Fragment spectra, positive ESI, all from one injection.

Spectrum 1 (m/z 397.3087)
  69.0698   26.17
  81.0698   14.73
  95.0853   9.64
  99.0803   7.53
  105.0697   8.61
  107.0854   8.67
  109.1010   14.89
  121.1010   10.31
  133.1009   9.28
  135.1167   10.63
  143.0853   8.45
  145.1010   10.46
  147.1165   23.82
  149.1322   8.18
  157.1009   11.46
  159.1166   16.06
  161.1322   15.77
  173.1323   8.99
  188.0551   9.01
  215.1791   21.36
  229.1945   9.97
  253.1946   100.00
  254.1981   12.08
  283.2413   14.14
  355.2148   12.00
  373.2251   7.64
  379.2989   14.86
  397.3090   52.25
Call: Fragments: 253.1946 C19H25+, 69.0698 C5H9+. Composition C27H41O2+; not identified further. Elutes at 6.2 min.

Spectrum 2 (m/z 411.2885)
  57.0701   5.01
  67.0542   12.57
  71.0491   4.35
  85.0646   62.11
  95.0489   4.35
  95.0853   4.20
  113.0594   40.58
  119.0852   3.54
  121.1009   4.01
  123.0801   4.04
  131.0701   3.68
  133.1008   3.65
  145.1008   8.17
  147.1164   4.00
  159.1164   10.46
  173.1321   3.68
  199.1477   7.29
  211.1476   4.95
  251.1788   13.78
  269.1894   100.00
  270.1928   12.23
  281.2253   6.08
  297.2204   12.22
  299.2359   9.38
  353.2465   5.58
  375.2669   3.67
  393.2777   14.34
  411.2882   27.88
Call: Assigned ions: 269.1894 C19H25O+, 85.0646 C5H9O+. Composition C27H39O3+; not identified further. Elutes at 6.1 min.

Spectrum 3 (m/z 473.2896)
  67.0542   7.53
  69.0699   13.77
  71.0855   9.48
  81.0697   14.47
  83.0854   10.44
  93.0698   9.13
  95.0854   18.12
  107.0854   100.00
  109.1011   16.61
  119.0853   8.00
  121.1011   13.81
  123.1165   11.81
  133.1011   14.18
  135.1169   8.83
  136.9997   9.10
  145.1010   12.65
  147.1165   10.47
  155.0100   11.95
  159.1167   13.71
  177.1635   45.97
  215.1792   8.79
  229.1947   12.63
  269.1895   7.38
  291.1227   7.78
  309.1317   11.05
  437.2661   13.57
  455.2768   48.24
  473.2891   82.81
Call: Fragment formulas: 455.2768 C28H39O5+, 177.1635 C13H21+, 107.0854 C8H11+, 95.0854 C7H11+. Composition C28H41O6+; not identified further. Elutes at 6.2 min.

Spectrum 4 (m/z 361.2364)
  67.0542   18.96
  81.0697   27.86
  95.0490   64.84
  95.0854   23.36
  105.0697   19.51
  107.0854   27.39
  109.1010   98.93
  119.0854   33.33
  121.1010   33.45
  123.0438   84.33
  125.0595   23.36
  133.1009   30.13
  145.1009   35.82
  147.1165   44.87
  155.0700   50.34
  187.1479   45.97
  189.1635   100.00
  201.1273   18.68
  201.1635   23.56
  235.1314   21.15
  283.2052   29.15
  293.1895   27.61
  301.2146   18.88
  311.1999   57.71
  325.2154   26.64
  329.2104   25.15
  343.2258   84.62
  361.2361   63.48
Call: Assigned ions: 343.2258 C22H31O3+, 189.1635 C14H21+, 123.0438 C7H7O2+, 109.1010 C8H13+. Composition C22H33O4+; not identified further. Class: Prenol lipids. Elutes at 6.2 min.

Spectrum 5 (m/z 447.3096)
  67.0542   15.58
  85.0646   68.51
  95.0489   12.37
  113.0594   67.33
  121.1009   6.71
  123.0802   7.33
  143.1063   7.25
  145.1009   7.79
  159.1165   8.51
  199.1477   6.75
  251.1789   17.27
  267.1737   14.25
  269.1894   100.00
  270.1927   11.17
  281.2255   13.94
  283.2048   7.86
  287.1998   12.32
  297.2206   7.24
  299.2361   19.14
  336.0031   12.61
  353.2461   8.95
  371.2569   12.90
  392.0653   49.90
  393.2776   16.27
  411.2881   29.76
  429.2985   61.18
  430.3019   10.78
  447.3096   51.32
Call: Assigned ions: 269.1894 C19H25O+, 113.0594 C6H9O2+, 85.0646 C5H9O+. Composition C27H43O5+; not identified further. Class: Steroids and steroid derivatives. Elutes at 6.1 min.

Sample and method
Species: Alternaria
Instrument: Q Exactive
Time: 3 weeks
Material: fungal culture extract
Method: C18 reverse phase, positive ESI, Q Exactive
Extract: ethyl acetate
Data set: Chemical and Genetic Fungal Diversity
